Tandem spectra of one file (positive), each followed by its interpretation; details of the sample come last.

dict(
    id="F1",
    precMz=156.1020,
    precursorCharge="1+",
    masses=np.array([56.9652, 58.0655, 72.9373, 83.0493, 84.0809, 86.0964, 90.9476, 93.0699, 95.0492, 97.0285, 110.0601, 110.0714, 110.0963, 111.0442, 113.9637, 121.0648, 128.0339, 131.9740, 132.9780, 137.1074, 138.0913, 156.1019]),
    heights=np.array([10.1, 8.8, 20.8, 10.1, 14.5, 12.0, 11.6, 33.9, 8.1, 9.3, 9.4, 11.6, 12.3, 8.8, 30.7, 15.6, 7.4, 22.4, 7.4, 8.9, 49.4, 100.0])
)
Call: Main product ions: 138.0913 C8H12NO+, 121.0648 C8H9O+, 93.0699 C7H9+, 84.0809 C5H10N+. The ion is C8H14NO2+. (p = 1.00). Elutes at 25 s.

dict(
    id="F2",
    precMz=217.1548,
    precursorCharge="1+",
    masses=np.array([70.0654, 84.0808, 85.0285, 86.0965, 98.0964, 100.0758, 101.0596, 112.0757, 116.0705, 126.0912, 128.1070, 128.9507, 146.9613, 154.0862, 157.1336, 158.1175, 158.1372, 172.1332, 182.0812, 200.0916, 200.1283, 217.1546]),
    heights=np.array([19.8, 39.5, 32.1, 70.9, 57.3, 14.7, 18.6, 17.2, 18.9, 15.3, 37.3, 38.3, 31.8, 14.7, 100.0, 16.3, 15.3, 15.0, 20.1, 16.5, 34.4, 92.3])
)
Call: C10H21N2O3+; most likely C10H20N2O3 as [M+H]+. No structure assigned. (p = 0.84). Elutes at 23 s.
Structure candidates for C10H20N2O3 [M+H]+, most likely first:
- CC(=O)NCCCCCNC(=O)C(C)O (in silico) 13%
- other 87%

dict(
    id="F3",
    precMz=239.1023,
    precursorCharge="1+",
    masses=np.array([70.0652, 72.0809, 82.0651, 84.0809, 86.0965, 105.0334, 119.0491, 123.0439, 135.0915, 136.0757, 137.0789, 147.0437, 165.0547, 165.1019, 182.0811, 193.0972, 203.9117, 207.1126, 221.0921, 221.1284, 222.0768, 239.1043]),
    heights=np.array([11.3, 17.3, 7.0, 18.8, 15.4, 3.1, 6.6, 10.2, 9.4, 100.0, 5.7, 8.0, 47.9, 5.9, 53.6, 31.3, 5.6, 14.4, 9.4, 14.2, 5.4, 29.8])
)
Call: Main product ions: 182.0811 C9H12NO3+, 136.0757 C8H10NO+. Level 3: C11H14N2O4 | [M+H]+ | Gly-Tyr or isomer | NCC(=O)NC(Cc1ccc(O)cc1)C(=O)O. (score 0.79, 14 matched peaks). Elutes at 26 s.

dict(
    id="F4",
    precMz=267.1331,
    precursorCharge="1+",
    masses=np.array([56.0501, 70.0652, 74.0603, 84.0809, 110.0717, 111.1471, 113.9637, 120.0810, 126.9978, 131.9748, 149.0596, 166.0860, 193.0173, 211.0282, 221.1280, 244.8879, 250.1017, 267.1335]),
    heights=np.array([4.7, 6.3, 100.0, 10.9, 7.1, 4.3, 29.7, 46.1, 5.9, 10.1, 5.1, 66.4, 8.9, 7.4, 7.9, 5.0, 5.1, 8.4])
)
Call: Tentative: H-Thr-Phe-OH (C13H18N2O4, [M+H]+), CC(O)C(N)C(=O)NC(Cc1ccccc1)C(=O)O, or a close isomer. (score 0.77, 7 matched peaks). Elutes at 50 s.

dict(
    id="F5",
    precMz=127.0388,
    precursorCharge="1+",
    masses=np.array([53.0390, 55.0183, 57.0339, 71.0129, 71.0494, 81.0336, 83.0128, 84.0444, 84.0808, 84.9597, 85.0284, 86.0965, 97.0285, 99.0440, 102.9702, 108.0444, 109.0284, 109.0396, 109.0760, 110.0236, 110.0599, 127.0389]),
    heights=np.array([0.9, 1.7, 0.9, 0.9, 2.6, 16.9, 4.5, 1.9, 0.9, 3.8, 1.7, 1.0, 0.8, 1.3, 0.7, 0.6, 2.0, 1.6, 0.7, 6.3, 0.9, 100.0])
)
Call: The ion is C6H7O3+. (p = 0.99). Elutes at 22 s.

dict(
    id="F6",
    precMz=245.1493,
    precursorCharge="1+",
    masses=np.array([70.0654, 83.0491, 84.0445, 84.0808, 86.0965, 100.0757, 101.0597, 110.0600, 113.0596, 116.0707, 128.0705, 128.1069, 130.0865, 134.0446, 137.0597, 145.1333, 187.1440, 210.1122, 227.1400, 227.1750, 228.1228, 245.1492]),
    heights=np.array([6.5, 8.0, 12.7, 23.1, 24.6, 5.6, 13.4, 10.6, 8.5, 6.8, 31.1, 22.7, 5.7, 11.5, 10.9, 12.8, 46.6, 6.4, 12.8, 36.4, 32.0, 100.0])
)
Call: The ion is C11H21N2O4+. (p = 0.99). Elutes at 23 s.

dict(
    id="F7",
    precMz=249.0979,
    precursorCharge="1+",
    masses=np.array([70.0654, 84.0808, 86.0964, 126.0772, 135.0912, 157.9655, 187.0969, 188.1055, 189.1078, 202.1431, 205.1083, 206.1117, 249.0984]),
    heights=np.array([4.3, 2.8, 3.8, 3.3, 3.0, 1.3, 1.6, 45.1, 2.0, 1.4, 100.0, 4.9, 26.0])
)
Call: Fragments: 205.1083 C10H13N4O+, 70.0654 C4H8N+. Ion C11H13N4O3+; neutral C11H12N4O3, RDBE 8; structure open. Elutes at 26 s.

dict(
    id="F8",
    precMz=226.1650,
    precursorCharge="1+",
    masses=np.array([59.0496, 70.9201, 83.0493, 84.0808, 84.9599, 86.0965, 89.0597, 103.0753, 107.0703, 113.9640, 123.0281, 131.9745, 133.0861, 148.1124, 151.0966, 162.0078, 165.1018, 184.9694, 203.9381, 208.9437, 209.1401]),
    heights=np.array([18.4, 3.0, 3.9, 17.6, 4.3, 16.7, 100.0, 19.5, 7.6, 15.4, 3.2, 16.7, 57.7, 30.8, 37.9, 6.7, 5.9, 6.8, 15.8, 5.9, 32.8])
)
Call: C9H24NO5+; most likely C9H20O5 as [M+NH4]+. No structure assigned. (p = 0.95). Elutes at 48 s.
Structure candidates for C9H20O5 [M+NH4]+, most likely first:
- COCCOCCOCCOCCO 45%
- 3-[2-[2-(2-hydroxyethoxy)ethoxy]ethoxy]propan-1-ol, OCCCOCCOCCOCCO (in silico) 5%
- 1-[2-[2-(2-hydroxyethoxy)ethoxy]ethoxy]propan-2-ol, CC(O)COCCOCCOCCO (in silico) 3%
- other 47%

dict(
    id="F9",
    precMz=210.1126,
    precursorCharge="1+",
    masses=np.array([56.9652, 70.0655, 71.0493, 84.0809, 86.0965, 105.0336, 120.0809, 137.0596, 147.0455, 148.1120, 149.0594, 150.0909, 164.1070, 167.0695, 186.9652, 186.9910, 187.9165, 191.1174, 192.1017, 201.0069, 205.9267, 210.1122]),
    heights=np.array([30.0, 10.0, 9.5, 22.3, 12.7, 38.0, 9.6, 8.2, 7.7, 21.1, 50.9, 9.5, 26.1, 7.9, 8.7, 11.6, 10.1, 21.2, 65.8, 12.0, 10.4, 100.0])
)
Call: C11H16NO3+; most likely C11H15NO3 as [M+H]+. No structure assigned. (p = 0.80). Elutes at 41 s.
Structure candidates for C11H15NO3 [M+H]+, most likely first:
- N,N-bis(2-hydroxyethyl)benzamide, O=C(c1ccccc1)N(CCO)CCO 31%
- CCC1C2=CCCN3C(=O)OC(C1O)C23 4%
- other 65%

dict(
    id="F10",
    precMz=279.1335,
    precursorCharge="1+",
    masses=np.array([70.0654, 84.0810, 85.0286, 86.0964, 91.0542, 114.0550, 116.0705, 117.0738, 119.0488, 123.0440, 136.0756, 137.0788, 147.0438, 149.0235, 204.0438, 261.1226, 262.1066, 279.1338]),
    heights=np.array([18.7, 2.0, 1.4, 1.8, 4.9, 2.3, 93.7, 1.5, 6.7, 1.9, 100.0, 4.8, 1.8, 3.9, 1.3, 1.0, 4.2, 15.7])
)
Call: Diagnostic: 136.0756 tyrosine immonium. [M+H]+, C14H18N2O4, NC(Cc1ccc(O)cc1)C(=O)N1CCCC1C(=O)O, tyrosyl-proline [level 2]. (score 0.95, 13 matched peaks). Elutes at 34 s.

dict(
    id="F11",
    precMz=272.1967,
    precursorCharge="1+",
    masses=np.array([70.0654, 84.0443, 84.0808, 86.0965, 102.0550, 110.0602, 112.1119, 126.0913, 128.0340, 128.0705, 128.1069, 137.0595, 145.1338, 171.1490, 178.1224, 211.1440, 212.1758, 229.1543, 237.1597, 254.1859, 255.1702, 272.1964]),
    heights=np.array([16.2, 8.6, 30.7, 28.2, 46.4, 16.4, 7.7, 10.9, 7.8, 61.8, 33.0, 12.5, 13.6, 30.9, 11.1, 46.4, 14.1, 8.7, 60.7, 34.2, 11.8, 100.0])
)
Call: C13H26N3O3+; most likely C13H25N3O3 as [M+H]+. No structure assigned. (p = 0.81). Elutes at 29 s.

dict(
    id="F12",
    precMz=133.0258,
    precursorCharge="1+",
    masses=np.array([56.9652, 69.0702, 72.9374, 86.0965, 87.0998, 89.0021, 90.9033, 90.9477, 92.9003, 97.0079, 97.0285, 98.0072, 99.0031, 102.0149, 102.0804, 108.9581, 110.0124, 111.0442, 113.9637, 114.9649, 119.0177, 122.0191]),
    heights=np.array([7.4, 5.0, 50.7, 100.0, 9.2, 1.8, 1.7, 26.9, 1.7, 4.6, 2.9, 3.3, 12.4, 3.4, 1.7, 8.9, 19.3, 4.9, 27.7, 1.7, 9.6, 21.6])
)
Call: Not annotated. Elutes at 37 s.

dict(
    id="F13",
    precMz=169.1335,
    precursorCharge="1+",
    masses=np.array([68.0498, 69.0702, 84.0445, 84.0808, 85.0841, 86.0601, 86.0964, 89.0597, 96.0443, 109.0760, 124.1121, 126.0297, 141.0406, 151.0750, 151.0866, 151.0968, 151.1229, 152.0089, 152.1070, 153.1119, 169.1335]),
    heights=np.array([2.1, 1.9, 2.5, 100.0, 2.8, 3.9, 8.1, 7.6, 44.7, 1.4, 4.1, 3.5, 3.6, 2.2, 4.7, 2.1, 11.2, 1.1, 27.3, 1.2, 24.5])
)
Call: The ion is C9H17N2O+. (p = 0.96). Elutes at 23 s.

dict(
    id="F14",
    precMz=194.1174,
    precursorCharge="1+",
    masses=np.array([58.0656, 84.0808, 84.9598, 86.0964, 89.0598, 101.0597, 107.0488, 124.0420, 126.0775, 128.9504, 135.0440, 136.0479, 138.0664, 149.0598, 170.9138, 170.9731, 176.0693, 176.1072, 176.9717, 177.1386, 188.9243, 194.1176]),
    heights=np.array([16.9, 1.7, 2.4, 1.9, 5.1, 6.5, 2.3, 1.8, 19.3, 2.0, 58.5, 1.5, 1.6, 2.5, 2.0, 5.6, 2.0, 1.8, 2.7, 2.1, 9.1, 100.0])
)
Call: C11H16NO2+; most likely C11H15NO2 as [M+H]+. No structure assigned. (p = 0.92). Elutes at 39 s.
Structure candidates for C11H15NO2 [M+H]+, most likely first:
- Butyl 4-aminobenzoate, CCCCOC(=O)c1ccc(N)cc1 21%
- other 79%

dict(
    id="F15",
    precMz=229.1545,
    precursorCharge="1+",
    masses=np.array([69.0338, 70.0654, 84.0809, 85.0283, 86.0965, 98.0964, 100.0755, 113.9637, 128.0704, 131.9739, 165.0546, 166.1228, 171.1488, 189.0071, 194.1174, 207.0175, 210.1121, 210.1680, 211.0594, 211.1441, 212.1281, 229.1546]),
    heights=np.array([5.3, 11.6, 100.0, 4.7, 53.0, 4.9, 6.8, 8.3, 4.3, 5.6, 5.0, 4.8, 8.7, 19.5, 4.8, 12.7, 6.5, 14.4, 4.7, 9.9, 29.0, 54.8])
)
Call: Peaks explained: 86.0965 C5H12N+, 84.0809 C5H10N+. The ion is C11H21N2O3+. (p = 0.99). Elutes at 26 s.

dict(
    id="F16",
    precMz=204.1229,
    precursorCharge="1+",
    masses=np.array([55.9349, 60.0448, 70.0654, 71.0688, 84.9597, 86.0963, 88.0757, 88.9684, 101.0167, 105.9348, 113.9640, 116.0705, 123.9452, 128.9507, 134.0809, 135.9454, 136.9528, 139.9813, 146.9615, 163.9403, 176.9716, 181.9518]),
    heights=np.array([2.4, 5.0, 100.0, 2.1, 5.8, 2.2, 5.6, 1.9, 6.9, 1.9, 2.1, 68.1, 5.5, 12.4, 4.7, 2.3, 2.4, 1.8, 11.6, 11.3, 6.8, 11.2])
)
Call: Peaks explained: 116.0705 C5H10NO2+, 88.0757 C4H10NO+, 70.0654 C4H8N+. The ion is C9H18NO4+. Likely class: Carboxylic acids and derivatives. (p = 1.00). Elutes at 44 s.

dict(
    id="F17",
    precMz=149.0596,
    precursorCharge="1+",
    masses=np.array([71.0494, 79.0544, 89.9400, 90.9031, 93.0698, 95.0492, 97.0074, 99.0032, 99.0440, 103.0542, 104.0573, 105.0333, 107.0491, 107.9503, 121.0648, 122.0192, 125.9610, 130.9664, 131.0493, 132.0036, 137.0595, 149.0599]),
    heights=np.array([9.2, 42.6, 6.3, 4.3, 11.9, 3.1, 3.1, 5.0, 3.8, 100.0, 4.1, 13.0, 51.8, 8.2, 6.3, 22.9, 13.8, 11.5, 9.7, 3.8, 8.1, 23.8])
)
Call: Assigned ions: 107.0491 C7H7O+, 103.0542 C8H7+. C9H9O2+; most likely C9H8O2 as [M+H]+. No structure assigned. (p = 0.71). Elutes at 30 s.

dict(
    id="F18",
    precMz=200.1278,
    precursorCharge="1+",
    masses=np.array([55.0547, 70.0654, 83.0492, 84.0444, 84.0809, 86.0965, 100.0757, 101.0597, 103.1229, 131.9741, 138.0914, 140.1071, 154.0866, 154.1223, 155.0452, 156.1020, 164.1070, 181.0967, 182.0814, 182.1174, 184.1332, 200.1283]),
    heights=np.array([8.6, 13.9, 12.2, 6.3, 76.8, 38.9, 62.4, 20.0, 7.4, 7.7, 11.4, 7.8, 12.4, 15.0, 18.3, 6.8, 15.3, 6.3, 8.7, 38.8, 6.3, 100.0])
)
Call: The ion is C10H18NO3+. (p = 0.98). Elutes at 22 s.

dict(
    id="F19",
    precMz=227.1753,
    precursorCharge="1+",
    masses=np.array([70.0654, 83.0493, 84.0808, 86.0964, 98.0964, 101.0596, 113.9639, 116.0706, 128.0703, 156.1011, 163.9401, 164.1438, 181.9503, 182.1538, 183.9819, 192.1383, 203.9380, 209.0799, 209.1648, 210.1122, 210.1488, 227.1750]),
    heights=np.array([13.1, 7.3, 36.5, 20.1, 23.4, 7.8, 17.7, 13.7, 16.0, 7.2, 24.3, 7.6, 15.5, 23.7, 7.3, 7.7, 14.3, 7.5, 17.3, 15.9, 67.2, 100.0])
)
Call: The ion is C12H23N2O2+. (p = 0.98). Elutes at 37 s.

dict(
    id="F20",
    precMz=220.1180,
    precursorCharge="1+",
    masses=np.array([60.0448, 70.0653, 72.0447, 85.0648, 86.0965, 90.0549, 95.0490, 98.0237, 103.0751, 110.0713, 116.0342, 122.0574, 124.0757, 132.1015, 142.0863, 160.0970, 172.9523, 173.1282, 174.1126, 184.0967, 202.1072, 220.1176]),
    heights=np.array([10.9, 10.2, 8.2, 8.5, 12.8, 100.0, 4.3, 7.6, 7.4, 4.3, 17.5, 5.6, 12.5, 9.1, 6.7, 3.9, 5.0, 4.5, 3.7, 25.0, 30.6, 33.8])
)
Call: Neutral formula C9H17NO5 ([M+H]+); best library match pantothenic acid, SMILES CC(C)(CO)C(O)C(=O)NCCC(=O)O. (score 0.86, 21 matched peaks). Elutes at 32 s.

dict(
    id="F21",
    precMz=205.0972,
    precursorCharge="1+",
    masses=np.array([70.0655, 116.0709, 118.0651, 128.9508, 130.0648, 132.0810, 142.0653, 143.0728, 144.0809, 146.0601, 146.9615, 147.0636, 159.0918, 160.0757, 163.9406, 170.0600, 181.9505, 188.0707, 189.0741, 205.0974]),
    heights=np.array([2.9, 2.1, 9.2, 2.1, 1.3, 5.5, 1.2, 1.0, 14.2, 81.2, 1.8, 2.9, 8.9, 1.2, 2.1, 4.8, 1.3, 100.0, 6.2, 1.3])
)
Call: Putatively Tryptophan (C11H12N2O2, [M+H]+): c1(CC(N)C(=O)O)c[nH]c2ccccc12 Could also be O=C(O)CNCc1c[nH]c2ccccc12. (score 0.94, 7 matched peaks). Elutes at 49 s.

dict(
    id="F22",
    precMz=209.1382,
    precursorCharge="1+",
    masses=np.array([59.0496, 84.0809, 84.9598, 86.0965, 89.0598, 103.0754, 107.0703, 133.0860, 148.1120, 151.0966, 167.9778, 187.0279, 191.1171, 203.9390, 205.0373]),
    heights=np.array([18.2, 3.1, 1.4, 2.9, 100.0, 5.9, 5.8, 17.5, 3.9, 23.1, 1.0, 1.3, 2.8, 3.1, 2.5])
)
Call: C9H21O5+; most likely C9H20O5 as [M+H]+. No structure assigned. Likely class: Organooxygen compounds. (p = 0.99). Elutes at 46 s.
Structure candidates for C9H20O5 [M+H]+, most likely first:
- 2-[2-[2-(2-hydroxyethoxy)ethoxy]ethoxy]propan-1-ol, CC(CO)OCCOCCOCCO (in silico) 16%
- COCCOCCOCCOCCO 6%
- other 78%

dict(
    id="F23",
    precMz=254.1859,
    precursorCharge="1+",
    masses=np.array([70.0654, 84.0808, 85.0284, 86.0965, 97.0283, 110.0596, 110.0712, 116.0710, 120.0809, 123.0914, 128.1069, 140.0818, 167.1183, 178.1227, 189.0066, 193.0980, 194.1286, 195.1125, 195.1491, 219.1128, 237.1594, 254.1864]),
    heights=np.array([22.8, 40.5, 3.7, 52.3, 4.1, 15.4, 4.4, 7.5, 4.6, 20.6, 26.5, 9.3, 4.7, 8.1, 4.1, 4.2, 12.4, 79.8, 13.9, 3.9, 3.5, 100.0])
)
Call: Ion formula probably C13H24N3O2+. (p = 0.69). Elutes at 27 s.

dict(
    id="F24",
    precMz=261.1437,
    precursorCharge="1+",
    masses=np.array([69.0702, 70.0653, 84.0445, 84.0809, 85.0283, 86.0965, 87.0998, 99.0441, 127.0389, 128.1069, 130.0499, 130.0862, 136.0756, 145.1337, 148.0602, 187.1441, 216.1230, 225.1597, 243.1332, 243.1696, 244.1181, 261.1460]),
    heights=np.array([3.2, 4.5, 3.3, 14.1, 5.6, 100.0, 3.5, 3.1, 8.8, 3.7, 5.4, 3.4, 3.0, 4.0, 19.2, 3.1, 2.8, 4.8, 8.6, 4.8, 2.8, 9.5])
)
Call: Fragment formulas: 148.0602 C5H10NO4+, 86.0965 C5H12N+, 84.0809 C5H10N+. Tentative: Leu-Glu (C11H20N2O5, [M+H]+), CC(C)CC(N)C(=O)NC(CCC(=O)O)C(=O)O, or a close isomer. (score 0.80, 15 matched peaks). Elutes at 24 s.

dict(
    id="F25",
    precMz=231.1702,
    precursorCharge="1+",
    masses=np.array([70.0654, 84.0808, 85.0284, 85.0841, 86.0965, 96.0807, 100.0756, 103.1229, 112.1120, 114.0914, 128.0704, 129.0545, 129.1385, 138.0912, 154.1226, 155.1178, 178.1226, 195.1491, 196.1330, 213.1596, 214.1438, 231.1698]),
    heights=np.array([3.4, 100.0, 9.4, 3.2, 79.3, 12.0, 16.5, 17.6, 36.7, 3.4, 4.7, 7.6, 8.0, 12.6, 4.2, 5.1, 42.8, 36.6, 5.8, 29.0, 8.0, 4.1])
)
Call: C11H23N2O3+; most likely C11H22N2O3 as [M+H]+. No structure assigned. (p = 0.91). Elutes at 22 s.

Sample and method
Sample origin: Homo sapiens
Acquired on: Q Exactive
Preparation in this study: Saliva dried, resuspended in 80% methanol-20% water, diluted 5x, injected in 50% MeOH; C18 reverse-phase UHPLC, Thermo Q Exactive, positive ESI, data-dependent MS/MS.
Extract: 80% methanol
Time: 16:00 h
Material: saliva
Title: SEED - Saliva Dataset
Keywords: saliva, human, SEED
